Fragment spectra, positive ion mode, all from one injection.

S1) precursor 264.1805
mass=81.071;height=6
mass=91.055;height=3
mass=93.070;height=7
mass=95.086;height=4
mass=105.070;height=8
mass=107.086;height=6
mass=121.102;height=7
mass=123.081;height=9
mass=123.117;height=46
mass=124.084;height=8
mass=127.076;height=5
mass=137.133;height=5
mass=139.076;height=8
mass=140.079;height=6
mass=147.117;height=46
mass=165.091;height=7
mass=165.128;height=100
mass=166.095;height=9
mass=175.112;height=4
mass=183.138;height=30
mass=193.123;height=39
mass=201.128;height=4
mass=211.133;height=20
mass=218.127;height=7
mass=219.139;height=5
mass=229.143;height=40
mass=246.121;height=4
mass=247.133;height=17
C12H26NO5+; most likely C12H22O5 as [M+NH4]+. No structure assigned. Observed at 11.4 min.
Peak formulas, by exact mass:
  81.071 = C6H9+
  93.070 = C7H9+
  95.086 = C7H11+
  105.070 = C8H9+
  107.086 = C8H11+
  121.102 = C9H13+
  123.081 = C8H11O+
  123.117 = C9H15+
  127.076 = C7H11O2+
  137.133 = C10H17+
  139.076 = C8H11O2+
  147.117 = C11H15+
  165.091 = C10H13O2+
  165.128 = C11H17O+
  175.112 = C12H15O+
  183.138 = C11H19O2+
  193.123 = C12H17O2+
  211.133 = C12H19O3+
  229.143 = C12H21O4+

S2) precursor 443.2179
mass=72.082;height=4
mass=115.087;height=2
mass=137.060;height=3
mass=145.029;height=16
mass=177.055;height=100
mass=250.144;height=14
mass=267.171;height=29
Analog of Diferuloyl putrescine (COc1cc(C=CC(=O)NCCCCNC(=O)C=Cc2ccc(O)c(OC)c2)ccc1O); mass difference +2.0157, +H2. So [M+H]+ of C24H30N2O6. Most simply two more hydrogens (a reduced form), position undetermined. The formula is firmer than the structure. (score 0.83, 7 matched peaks). Observed at 11.4 min.
Peak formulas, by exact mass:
  115.087 = C5H11N2O+
  145.029 = C9H5O2+
  177.055 = C10H9O3+
  250.144 = C14H20NO3+
  267.171 = C14H23N2O3+

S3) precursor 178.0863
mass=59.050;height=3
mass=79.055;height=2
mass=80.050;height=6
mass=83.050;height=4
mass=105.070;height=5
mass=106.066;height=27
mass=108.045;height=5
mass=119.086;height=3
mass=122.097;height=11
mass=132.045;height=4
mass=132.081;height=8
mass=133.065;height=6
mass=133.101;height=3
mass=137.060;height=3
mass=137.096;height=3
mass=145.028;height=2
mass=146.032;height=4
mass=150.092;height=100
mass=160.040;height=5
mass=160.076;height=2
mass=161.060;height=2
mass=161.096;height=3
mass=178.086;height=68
Ion formula C10H12NO2+; adduct and structure open. Observed at 11.2 min.
Peak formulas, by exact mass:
  80.050 = C5H6N+
  105.070 = C8H9+
  106.066 = C7H8N+
  108.045 = C6H6NO+
  122.097 = C8H12N+
  132.081 = C9H10N+
  133.065 = C9H9O+
  150.092 = C9H12NO+
  178.086 = C10H12NO2+ precursor

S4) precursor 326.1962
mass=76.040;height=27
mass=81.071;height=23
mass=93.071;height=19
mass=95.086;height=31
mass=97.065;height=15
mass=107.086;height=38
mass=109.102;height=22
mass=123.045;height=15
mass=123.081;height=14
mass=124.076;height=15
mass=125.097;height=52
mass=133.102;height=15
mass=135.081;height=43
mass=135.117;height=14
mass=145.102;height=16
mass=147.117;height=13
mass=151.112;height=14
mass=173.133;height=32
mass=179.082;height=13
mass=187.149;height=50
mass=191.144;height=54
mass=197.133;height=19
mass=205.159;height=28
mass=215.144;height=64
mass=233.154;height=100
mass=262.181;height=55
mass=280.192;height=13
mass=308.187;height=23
Ion formula C17H28NO5+; adduct and structure open. Observed at 11.1 min.
Peak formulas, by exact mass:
  76.040 = C2H6NO2+
  81.071 = C6H9+
  93.071 = C7H9+
  95.086 = C7H11+
  97.065 = C6H9O+
  107.086 = C8H11+
  109.102 = C8H13+
  123.045 = C7H7O2+
  123.081 = C8H11O+
  124.076 = C7H10NO+
  125.097 = C8H13O+
  133.102 = C10H13+
  135.081 = C9H11O+
  135.117 = C10H15+
  145.102 = C11H13+
  147.117 = C11H15+
  151.112 = C10H15O+
  173.133 = C13H17+
  187.149 = C14H19+
  191.144 = C13H19O+
  197.133 = C15H17+
  205.159 = C14H21O+
  215.144 = C15H19O+
  233.154 = C15H21O2+
  262.181 = C16H24NO2+
  280.192 = C16H26NO3+
  308.187 = C17H26NO4+

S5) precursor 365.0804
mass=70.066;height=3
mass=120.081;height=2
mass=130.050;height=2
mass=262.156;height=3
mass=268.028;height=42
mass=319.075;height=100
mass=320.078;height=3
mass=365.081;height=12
Tentative composition C16H17N2O6S+. This ion alone may not settle the call. Observed at 11.2 min.
Peak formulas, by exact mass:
  268.028 = C11H10NO5S+
  319.075 = C15H15N2O4S+
  365.081 = C16H17N2O6S+ precursor

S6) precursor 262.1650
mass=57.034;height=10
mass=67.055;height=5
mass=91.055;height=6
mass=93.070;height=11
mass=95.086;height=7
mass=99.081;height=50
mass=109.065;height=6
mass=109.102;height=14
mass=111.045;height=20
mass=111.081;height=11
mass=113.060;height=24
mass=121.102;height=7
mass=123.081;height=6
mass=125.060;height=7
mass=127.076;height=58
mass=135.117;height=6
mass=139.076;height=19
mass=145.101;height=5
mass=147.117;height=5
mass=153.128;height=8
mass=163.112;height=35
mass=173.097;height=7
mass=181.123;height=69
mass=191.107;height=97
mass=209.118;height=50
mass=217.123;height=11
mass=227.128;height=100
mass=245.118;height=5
[M+NH4]+ of C12H20O5. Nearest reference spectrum 4-Oxododecanedioic acid, O=C(O)CCCCCCCC(=O)CCC(=O)O; the fit is partial, so an isomer is as likely. (Keto acids and derivatives). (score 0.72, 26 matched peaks). Observed at 11.5 min.
Peak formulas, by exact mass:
  91.055 = C7H7+
  93.070 = C7H9+
  95.086 = C7H11+
  109.065 = C7H9O+
  109.102 = C8H13+
  111.045 = C6H7O2+
  111.081 = C7H11O+
  121.102 = C9H13+
  125.060 = C7H9O2+
  135.117 = C10H15+
  145.101 = C11H13+
  147.117 = C11H15+
  153.128 = C10H17O+
  163.112 = C11H15O+
  173.097 = C12H13O+
  181.123 = C11H17O2+
  191.107 = C12H15O2+
  209.118 = C12H17O3+
  227.128 = C12H19O4+

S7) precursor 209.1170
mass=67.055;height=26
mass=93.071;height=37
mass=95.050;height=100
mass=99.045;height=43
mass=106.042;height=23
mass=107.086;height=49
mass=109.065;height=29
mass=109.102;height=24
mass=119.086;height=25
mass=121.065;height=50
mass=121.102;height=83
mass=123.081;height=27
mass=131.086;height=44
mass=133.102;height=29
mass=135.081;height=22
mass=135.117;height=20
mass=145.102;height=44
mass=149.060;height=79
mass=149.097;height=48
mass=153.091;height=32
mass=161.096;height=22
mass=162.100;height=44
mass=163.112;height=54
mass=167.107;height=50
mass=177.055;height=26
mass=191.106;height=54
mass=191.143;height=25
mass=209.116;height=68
No confident match or formula. Observed at 10.9 min.

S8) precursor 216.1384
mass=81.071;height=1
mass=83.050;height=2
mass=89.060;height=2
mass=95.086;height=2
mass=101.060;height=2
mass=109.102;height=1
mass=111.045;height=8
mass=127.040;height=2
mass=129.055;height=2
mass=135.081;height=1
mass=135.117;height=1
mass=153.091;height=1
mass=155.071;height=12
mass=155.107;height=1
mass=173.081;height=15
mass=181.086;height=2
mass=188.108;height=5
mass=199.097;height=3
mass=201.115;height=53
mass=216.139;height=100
Ion formula C14H18NO+; adduct and structure open. This ion alone may not settle the call. Observed at 10.9 min.
Peak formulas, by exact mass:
  188.108 = C12H14NO+
  201.115 = C13H15NO+•
  216.139 = C14H18NO+ precursor

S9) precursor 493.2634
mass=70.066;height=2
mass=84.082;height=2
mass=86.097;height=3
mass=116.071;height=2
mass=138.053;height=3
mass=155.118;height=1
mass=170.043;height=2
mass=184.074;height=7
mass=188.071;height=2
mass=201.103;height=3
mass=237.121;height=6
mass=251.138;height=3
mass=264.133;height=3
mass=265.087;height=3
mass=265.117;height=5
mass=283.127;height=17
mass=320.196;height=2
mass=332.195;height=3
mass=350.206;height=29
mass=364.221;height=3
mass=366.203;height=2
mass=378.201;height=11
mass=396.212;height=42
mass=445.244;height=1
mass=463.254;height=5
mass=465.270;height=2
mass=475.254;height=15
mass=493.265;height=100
C22H38N4NaO7+; most likely C22H38N4O7 as [M+Na]+. No structure assigned. Observed at 10.9 min.
Peak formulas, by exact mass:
  70.066 = C4H8N+
  84.082 = C5H10N+
  86.097 = C5H12N+
  138.053 = C5H9NNaO2+
  170.043 = C5H9NNaO4+
  184.074 = C10H11NNaO+
  188.071 = C11H10NO2+
  201.103 = C12H13N2O+
  251.138 = C11H20N2NaO3+
  264.133 = C11H19N3NaO3+
  265.087 = C17H13O3+
  320.196 = C15H27N3NaO3+
  332.195 = C16H27N3NaO3+
  350.206 = C16H29N3NaO4+
  364.221 = C17H31N3NaO4+
  378.201 = C17H29N3NaO5+
  396.212 = C17H31N3NaO6+
  463.254 = C21H36N4NaO6+
  475.254 = C22H36N4NaO6+
  493.265 = C22H38N4NaO7+ precursor

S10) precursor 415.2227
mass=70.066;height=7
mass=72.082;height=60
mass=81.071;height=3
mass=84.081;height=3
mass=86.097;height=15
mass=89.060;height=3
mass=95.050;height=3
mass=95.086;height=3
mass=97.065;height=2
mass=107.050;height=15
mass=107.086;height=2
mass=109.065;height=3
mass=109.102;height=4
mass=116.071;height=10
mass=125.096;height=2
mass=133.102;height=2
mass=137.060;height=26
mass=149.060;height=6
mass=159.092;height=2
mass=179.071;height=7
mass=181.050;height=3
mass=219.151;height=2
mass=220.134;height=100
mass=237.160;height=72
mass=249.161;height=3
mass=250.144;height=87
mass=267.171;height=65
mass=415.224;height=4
C23H31N2O5+; most likely C23H30N2O5 as [M+H]+. No structure assigned. Class: Phenols. Observed at 11.0 min.
Structure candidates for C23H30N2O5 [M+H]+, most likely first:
  COc1cc(CCC(=O)NCCCCNC(=O)CCc2ccc(O)cc2)ccc1O (in silico): 0.20
  none of these: 0.80
Peak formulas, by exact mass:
  70.066 = C4H8N+
  72.082 = C4H10N+
  86.097 = C5H12N+
  107.050 = C7H7O+
  116.071 = C5H10NO2+
  137.060 = C8H9O2+
  149.060 = C9H9O2+
  179.071 = C10H11O3+
  220.134 = C13H18NO2+
  237.160 = C13H21N2O2+
  250.144 = C14H20NO3+
  267.171 = C14H23N2O3+
  415.224 = C23H31N2O5+ precursor

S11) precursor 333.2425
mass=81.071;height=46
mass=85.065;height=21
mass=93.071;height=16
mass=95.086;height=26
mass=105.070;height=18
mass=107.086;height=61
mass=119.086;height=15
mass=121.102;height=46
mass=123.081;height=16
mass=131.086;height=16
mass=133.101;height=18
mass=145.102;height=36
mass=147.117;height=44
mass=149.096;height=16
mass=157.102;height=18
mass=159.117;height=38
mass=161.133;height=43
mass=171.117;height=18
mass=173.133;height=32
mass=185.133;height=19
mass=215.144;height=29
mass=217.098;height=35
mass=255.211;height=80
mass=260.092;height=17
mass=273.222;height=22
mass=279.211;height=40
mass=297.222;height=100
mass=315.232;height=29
C21H32O3, [M+H]+: Alfaxalone or an isomer (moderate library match). CC(=O)C1CCC2C3CCC4CC(O)CCC4(C)C3C(=O)CC12C. Compound class: Lipids and lipid-like molecules / Steroids and steroid derivatives. Observed at 11.2 min.
Peak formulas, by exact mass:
  81.071 = C6H9+
  85.065 = C5H9O+
  93.071 = C7H9+
  95.086 = C7H11+
  105.070 = C8H9+
  107.086 = C8H11+
  119.086 = C9H11+
  121.102 = C9H13+
  123.081 = C8H11O+
  131.086 = C10H11+
  133.101 = C10H13+
  145.102 = C11H13+
  147.117 = C11H15+
  149.096 = C10H13O+
  157.102 = C12H13+
  159.117 = C12H15+
  171.117 = C13H15+
  173.133 = C13H17+
  185.133 = C14H17+
  215.144 = C15H19O+
  255.211 = C19H27+
  273.222 = C19H29O+
  279.211 = C21H27+
  297.222 = C21H29O+
  315.232 = C21H31O2+

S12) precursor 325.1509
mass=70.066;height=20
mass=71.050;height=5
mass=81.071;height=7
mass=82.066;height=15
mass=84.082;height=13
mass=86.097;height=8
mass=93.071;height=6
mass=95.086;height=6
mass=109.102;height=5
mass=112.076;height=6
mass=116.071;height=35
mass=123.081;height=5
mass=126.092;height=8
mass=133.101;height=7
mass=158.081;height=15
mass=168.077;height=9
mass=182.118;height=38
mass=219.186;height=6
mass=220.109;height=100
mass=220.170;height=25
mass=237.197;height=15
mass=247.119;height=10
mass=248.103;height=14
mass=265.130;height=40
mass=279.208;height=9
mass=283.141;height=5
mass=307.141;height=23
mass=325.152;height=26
C14H21N4O5+; most likely C14H20N4O5 as [M+H]+. No structure assigned. Class: Carboxylic acids and derivatives. Observed at 11.5 min.
Peak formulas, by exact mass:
  70.066 = C4H8N+
  71.050 = C4H7O+
  81.071 = C6H9+
  82.066 = C5H8N+
  84.082 = C5H10N+
  86.097 = C5H12N+
  93.071 = C7H9+
  95.086 = C7H11+
  109.102 = C8H13+
  112.076 = C6H10NO+
  116.071 = C5H10NO2+
  123.081 = C8H11O+
  126.092 = C7H12NO+
  133.101 = C10H13+
  158.081 = C7H12NO3+
  168.077 = C7H10N3O2+
  182.118 = C10H16NO2+
  220.109 = C11H14N3O2+
  220.170 = C12H20N4+•
  247.119 = C12H15N4O2+
  248.103 = C12H14N3O3+
  265.130 = C12H17N4O3+
  283.141 = C12H19N4O4+
  307.141 = C14H19N4O4+
  325.152 = C14H21N4O5+ precursor

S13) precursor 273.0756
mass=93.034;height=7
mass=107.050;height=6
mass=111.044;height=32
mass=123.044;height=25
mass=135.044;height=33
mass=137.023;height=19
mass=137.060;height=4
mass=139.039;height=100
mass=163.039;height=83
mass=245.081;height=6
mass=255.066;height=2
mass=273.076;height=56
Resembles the [M+H]+ spectrum of Dihydrodaidzein (O=C1c2ccc(O)cc2OCC1c1ccc(O)cc1, m/z 257.0808); the precursor differs by +O. So [M+H]+ of C15H12O5. Probably an extra oxygen (hydroxylated or oxidized form); the site is not known. Treat the relationship as a lead only. Observed at 11.2 min.
Peak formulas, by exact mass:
  93.034 = C6H5O+
  107.050 = C7H7O+
  111.044 = C6H7O2+
  123.044 = C7H7O2+
  135.044 = C8H7O2+
  137.023 = C7H5O3+
  137.060 = C8H9O2+
  139.039 = C7H7O3+
  163.039 = C9H7O3+
  245.081 = C14H13O4+
  255.066 = C15H11O4+
  273.076 = C15H13O5+ precursor

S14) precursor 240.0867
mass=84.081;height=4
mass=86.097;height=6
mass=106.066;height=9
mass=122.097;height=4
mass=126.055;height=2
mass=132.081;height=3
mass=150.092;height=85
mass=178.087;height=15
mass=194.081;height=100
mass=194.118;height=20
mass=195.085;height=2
C11H14NO5+; most likely C11H13NO5 as [M+H]+. No structure assigned. Observed at 11.2 min.
Peak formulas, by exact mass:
  84.081 = C5H10N+
  106.066 = C7H8N+
  122.097 = C8H12N+
  150.092 = C9H12NO+
  178.087 = C10H12NO2+
  194.081 = C10H12NO3+

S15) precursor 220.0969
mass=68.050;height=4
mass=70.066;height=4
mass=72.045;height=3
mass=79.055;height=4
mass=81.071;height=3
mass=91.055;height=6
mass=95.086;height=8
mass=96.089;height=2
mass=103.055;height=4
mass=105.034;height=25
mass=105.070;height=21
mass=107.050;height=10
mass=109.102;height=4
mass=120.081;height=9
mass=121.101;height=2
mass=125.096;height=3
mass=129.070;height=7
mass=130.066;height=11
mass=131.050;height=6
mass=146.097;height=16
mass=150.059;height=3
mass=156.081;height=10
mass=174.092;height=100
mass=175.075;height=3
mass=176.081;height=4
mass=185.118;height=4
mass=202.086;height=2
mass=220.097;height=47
Ion formula C12H14NO3+; adduct and structure open. Class: Carboxylic acids and derivatives. Observed at 11.0 min.
Peak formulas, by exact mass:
  68.050 = C4H6N+
  70.066 = C4H8N+
  91.055 = C7H7+
  95.086 = C7H11+
  103.055 = C8H7+
  105.034 = C7H5O+
  105.070 = C8H9+
  107.050 = C7H7O+
  120.081 = C8H10N+
  129.070 = C10H9+
  130.066 = C9H8N+
  131.050 = C9H7O+
  146.097 = C10H12N+
  156.081 = C11H10N+
  174.092 = C11H12NO+
  220.097 = C12H14NO3+ precursor

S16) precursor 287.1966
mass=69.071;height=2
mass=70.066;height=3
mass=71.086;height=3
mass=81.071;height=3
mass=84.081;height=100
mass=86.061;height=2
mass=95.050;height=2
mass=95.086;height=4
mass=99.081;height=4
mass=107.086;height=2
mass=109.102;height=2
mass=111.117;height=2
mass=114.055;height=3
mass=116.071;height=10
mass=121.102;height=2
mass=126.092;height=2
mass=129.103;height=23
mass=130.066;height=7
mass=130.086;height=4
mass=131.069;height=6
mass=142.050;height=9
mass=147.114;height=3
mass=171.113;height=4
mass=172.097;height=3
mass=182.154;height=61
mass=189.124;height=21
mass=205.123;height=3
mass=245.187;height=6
C14H27N2O4+; most likely C14H26N2O4 as [M+H]+. No structure assigned. Class: Carboxylic acids and derivatives. Observed at 11.0 min.
Structure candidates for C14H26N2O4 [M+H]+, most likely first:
  CCCCCC(=O)NCCCCC(NC(C)=O)C(=O)O (in silico): 0.22
  none of these: 0.78
Peak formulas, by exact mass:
  84.081 = C5H10N+
  116.071 = C5H10NO2+
  129.103 = C6H13N2O+
  130.066 = C9H8N+
  130.086 = C6H12NO2+
  142.050 = C6H8NO3+
  171.113 = C8H15N2O2+
  182.154 = C11H20NO+
  189.124 = C8H17N2O3+
  245.187 = C12H25N2O3+

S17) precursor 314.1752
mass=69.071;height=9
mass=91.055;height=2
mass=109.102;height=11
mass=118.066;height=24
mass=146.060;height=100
Ion formula C19H24NO3+; adduct and structure open. Observed at 11.4 min.
Peak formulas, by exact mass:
  69.071 = C5H9+
  109.102 = C8H13+
  118.066 = C8H8N+
  146.060 = C9H8NO+

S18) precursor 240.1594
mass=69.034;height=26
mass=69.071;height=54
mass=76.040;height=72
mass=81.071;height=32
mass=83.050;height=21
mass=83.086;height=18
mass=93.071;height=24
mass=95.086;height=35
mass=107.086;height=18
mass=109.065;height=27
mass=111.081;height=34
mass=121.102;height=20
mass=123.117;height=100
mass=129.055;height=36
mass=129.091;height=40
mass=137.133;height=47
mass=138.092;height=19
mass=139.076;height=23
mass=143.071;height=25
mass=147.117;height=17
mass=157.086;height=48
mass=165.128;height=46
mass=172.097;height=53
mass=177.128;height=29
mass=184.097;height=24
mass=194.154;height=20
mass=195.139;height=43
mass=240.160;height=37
Tentative composition C13H22NO3+. Class: Carboxylic acids and derivatives. Observed at 10.9 min.
Peak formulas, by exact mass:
  69.034 = C4H5O+
  69.071 = C5H9+
  76.040 = C2H6NO2+
  81.071 = C6H9+
  83.050 = C5H7O+
  83.086 = C6H11+
  93.071 = C7H9+
  95.086 = C7H11+
  107.086 = C8H11+
  109.065 = C7H9O+
  111.081 = C7H11O+
  121.102 = C9H13+
  123.117 = C9H15+
  129.055 = C6H9O3+
  129.091 = C7H13O2+
  137.133 = C10H17+
  138.092 = C8H12NO+
  139.076 = C8H11O2+
  143.071 = C7H11O3+
  147.117 = C11H15+
  157.086 = C8H13O3+
  165.128 = C11H17O+
  172.097 = C8H14NO3+
  177.128 = C12H17O+
  184.097 = C9H14NO3+
  194.154 = C12H20NO+
  195.139 = C12H19O2+
  240.160 = C13H22NO3+ precursor

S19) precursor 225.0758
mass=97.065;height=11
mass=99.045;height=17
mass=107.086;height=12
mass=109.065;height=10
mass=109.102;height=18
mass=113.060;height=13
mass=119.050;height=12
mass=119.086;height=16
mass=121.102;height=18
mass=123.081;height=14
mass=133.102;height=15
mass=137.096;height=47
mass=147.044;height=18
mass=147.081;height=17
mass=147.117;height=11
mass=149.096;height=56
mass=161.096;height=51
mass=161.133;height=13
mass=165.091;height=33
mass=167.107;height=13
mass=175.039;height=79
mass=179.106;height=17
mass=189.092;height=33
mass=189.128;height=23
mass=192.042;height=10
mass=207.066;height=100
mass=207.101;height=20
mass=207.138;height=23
Ion formula C11H13O5+; adduct and structure open. Observed at 11.1 min.
Peak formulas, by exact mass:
  97.065 = C6H9O+
  99.045 = C5H7O2+
  107.086 = C8H11+
  109.065 = C7H9O+
  109.102 = C8H13+
  113.060 = C6H9O2+
  119.050 = C8H7O+
  119.086 = C9H11+
  123.081 = C8H11O+
  137.096 = C9H13O+
  147.044 = C9H7O2+
  147.081 = C10H11O+
  175.039 = C10H7O3+
  192.042 = C10H8O4+•
  207.066 = C11H11O4+

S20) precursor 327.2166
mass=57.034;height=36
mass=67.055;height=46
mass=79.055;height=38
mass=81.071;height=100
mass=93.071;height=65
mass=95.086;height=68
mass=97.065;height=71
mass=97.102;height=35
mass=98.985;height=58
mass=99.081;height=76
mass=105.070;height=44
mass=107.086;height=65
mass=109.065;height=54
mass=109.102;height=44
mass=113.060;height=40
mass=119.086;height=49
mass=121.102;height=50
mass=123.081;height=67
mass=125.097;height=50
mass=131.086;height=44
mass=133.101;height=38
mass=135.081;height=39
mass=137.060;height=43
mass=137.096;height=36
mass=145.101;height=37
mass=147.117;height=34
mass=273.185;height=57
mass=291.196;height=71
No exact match. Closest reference: FA 18:3;O2 ([M+H-H2O]+ 293.2111), shifted by +34.0055 (+H2O2). That gives C18H31O5+. Treat the relationship as a lead only. Observed at 11.2 min.
Peak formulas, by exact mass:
  57.034 = C3H5O+
  67.055 = C5H7+
  79.055 = C6H7+
  81.071 = C6H9+
  93.071 = C7H9+
  95.086 = C7H11+
  97.065 = C6H9O+
  97.102 = C7H13+
  105.070 = C8H9+
  107.086 = C8H11+
  109.065 = C7H9O+
  109.102 = C8H13+
  113.060 = C6H9O2+
  119.086 = C9H11+
  121.102 = C9H13+
  123.081 = C8H11O+
  125.097 = C8H13O+
  131.086 = C10H11+
  133.101 = C10H13+
  135.081 = C9H11O+
  137.096 = C9H13O+
  145.101 = C11H13+
  147.117 = C11H15+

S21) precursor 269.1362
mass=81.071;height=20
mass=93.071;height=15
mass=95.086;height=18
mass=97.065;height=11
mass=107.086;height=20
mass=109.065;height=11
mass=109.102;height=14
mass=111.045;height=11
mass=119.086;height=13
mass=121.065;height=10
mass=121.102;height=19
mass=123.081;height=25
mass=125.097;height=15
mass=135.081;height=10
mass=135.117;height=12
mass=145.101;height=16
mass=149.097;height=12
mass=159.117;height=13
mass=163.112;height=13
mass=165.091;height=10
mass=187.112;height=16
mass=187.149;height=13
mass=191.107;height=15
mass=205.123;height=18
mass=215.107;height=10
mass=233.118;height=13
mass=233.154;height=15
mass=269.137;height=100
C12H22NaO5+; most likely C12H22O5 as [M+Na]+. No structure assigned. This ion alone may not settle the call. Observed at 11.4 min.
Peak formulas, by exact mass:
  81.071 = C6H9+
  93.071 = C7H9+
  95.086 = C7H11+
  97.065 = C6H9O+
  107.086 = C8H11+
  109.065 = C7H9O+
  109.102 = C8H13+
  111.045 = C6H7O2+
  119.086 = C9H11+
  121.065 = C8H9O+
  121.102 = C9H13+
  123.081 = C8H11O+
  125.097 = C8H13O+
  135.081 = C9H11O+
  135.117 = C10H15+
  145.101 = C11H13+
  149.097 = C10H13O+
  163.112 = C11H15O+
  165.091 = C10H13O2+
  191.107 = C12H15O2+
  269.137 = C12H22NaO5+ precursor

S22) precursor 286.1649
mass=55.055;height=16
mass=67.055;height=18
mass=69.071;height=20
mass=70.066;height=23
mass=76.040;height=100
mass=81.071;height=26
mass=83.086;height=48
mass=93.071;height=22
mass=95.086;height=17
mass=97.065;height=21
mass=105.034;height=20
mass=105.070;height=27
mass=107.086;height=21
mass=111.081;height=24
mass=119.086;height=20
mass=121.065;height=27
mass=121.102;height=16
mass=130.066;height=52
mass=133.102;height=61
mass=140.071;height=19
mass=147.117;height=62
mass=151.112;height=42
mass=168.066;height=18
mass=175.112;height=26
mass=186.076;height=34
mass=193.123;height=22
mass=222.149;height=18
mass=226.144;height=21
C14H24NO5+; most likely C14H23NO5 as [M+H]+. No structure assigned. Class: Carboxylic acids and derivatives. Observed at 11.2 min.
Peak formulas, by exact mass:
  55.055 = C4H7+
  67.055 = C5H7+
  69.071 = C5H9+
  70.066 = C4H8N+
  76.040 = C2H6NO2+
  81.071 = C6H9+
  83.086 = C6H11+
  93.071 = C7H9+
  95.086 = C7H11+
  97.065 = C6H9O+
  105.034 = C7H5O+
  105.070 = C8H9+
  107.086 = C8H11+
  111.081 = C7H11O+
  119.086 = C9H11+
  121.065 = C8H9O+
  121.102 = C9H13+
  130.066 = C9H8N+
  133.102 = C10H13+
  140.071 = C7H10NO2+
  147.117 = C11H15+
  151.112 = C10H15O+
  168.066 = C8H10NO3+
  175.112 = C12H15O+
  186.076 = C8H12NO4+
  193.123 = C12H17O2+
  222.149 = C13H20NO2+
  226.144 = C12H20NO3+

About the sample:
Sample origin: Mus musculus
Instrument: Q-Exactive
Study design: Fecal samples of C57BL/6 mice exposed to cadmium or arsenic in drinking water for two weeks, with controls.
Material: feces
Time: 2 weeks exposure
Method: nanoLC Q-Exactive positive DDA
Strain: C57BL/6
Medium: drinking water
Project: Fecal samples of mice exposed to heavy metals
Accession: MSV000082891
